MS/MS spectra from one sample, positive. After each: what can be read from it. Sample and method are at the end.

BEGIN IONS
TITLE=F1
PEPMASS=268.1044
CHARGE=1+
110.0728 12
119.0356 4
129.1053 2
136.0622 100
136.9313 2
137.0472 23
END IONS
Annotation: Main product ions: 137.0472 C5H5N4O+, 136.0622 C5H6N5+. Best structure, with high confidence: Adenosine, Nc1ncnc2c1ncn2C1OC(CO)C(O)C1O (C10H13N5O4, [M+H]+). RT 0.4 min.
Candidates for C10H13N5O4 [M+H]+, with the chance of each: Adenosine, Nc1ncnc2c1ncn2C1OC(CO)C(O)C1O (0.90) | none of these (0.10)

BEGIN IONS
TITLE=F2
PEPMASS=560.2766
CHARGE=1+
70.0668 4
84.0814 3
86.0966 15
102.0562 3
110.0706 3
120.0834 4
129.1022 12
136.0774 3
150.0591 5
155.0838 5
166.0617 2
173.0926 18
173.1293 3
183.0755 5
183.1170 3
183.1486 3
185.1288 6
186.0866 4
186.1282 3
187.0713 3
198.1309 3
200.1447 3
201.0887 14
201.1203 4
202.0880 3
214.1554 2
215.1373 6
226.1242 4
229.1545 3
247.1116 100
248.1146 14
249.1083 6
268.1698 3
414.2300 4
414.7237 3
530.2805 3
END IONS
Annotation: Main product ions: 173.0926 C7H13N2O3+, 86.0966 C5H12N+. C24H42N5O8S+; most likely C24H41N5O8S as [M+H]+. No structure assigned. Likely class: Polypeptides. RT 3.1 min.
Candidates for C24H41N5O8S [M+H]+, with the chance of each: CCC(C)C(NC(=O)C(C)NC(=O)C(N)CCC(=O)O)C(=O)N1CCCC1C(=O)NC(CCSC)C(=O)O (0.18) | CSCCC(NC(=O)C1CCCN1C(=O)C(CC(C)C)NC(=O)C(CCC(=O)O)NC(=O)C(C)N)C(=O)O (in silico) (0.05) | CCC(C)C(NC(=O)C(CCC(=O)O)NC(=O)C(C)N)C(=O)N1CCCC1C(=O)NC(CCSC)C(=O)O (in silico) (0.03) | none of these (0.74)

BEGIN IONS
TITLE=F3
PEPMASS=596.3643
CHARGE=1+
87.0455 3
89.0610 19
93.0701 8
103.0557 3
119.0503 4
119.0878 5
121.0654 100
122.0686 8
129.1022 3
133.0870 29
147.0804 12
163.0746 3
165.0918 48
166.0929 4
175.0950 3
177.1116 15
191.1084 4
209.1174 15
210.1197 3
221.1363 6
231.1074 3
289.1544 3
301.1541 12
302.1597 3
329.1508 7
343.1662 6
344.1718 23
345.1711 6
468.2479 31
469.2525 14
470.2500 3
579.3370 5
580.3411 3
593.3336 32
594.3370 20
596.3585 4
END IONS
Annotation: Composition C28H54NO12+; not identified further. RT 4.6 min.

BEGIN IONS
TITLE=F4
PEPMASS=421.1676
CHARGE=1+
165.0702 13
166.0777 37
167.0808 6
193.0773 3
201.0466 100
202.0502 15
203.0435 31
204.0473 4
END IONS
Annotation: C25H26ClN2O2+; most likely C25H25ClN2O2 as [M+H]+. No structure assigned. Likely class: Benzene and substituted derivatives. RT 4.9 min.
Candidates for C25H25ClN2O2 [M+H]+, with the chance of each: O=C(O)c1ccc(CN2CCN(C(c3ccccc3)c3ccc(Cl)cc3)CC2)cc1 (0.13) | Clc1ccc(C(c2ccccc2)N2CCN(Cc3ccc4c(c3)OCO4)CC2)cc1 (in silico) (0.05) | none of these (0.82)

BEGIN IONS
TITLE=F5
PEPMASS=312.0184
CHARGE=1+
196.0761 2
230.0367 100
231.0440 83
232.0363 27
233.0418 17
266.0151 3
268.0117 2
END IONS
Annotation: [M+H]+ of C14H11Cl2NO3: 5-Hydroxy Diclofenac, O=C(O)Cc1cc(O)ccc1Nc1c(Cl)cccc1Cl, or an isomer much like it. RT 4.9 min.
Candidates for C14H11Cl2NO3 [M+H]+, with the chance of each: 4`-Hydroxy Diclofenac, O=C(O)Cc1ccccc1Nc1c(Cl)cc(O)cc1Cl (0.30) | 5-Hydroxy Diclofenac, O=C(O)Cc1cc(O)ccc1Nc1c(Cl)cccc1Cl (0.11) | 3'-hydroxydiclofenac, O=C(O)Cc1ccccc1Nc1c(Cl)ccc(O)c1Cl (0.07) | none of these (0.52)

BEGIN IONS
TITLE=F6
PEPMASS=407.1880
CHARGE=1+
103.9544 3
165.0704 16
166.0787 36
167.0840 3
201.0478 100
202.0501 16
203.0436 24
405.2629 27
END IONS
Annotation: Fragment formulas: 201.0478 C13H10Cl+, 165.0704 C13H9+. C25H28ClN2O+; most likely C25H27ClN2O as [M+H]+. No structure assigned. RT 5.4 min.
Candidates for C25H27ClN2O [M+H]+, with the chance of each: Cc1cccc(C[N+]2([O-])CCN(C(c3ccccc3)c3ccc(Cl)cc3)CC2)c1 (0.08) | COc1cccc(CN2CCN(C(c3ccccc3)c3ccc(Cl)cc3)CC2)c1 (in silico) (0.04) | Clc1ccc(C(c2ccccc2)N2CCN(CCOc3ccccc3)CC2)cc1 (in silico) (0.03) | none of these (0.85)

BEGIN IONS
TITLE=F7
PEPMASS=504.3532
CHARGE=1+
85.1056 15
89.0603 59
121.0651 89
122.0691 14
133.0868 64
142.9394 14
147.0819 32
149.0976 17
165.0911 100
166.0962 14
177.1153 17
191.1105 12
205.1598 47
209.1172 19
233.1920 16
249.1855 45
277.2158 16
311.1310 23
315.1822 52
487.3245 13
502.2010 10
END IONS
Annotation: Assigned ions: 165.0911 C10H13O2+, 133.0868 C6H13O3+, 121.0651 C8H9O+. C26H50NO8+; most likely C26H46O8 as [M+NH4]+. No structure assigned. RT 6.1 min.

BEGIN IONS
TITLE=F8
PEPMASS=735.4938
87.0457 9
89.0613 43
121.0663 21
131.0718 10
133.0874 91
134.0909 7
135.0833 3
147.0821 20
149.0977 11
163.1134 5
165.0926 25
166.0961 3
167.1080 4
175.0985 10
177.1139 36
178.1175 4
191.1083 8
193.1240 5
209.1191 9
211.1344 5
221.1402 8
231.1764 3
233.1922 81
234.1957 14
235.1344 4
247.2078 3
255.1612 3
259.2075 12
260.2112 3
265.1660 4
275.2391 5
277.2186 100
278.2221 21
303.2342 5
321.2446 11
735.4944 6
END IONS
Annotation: Not annotated. RT 6.6 min.

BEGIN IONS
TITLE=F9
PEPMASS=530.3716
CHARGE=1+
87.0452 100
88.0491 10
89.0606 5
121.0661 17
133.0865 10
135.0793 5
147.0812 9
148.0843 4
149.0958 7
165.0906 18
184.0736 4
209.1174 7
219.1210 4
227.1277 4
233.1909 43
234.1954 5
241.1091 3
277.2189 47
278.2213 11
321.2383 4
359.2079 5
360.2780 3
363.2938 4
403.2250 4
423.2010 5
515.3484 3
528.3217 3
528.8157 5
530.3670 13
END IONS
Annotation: Main product ions: 277.2189 C18H29O2+, 87.0452 C4H7O2+. C28H52NO8+; most likely C28H48O8 as [M+NH4]+. No structure assigned. RT 7.3 min.
Candidates for C28H48O8 [M+NH4]+, with the chance of each: CCCCCCCCc1ccc(OCCOCCOCCOCCOCCOCCOC(C)=O)cc1 (0.27) | none of these (0.73)

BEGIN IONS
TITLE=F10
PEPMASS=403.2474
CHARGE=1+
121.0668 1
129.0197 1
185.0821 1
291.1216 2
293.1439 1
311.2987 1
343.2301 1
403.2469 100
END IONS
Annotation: C22H36NaO5+; most likely C22H36O5 as [M+Na]+. No structure assigned. RT 7.3 min.

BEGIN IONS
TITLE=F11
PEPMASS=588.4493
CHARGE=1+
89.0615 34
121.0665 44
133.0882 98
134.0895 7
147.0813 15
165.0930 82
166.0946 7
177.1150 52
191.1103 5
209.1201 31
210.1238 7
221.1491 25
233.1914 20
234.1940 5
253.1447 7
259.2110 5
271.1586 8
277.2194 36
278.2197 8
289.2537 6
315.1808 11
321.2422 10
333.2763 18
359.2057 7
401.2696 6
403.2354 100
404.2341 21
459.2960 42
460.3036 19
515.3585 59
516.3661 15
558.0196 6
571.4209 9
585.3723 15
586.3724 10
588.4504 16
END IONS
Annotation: Peaks explained: 515.3585 C28H51O8+, 403.2354 C20H35O8+. Composition C32H62NO8+; not identified further. Likely class: Benzene and substituted derivatives. RT 7.8 min.

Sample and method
Source: Homo sapiens
Acquired on: maXis
Preparation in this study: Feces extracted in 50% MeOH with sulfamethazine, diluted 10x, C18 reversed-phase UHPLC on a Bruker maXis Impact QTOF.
Sample metadata: method: C18 RP-UHPLC, Bruker maXis Impact; treatment: with buffer; extract: 50% methanol; material: feces; clinical group: HIV infection with opioid and methamphetamine addiction
Title: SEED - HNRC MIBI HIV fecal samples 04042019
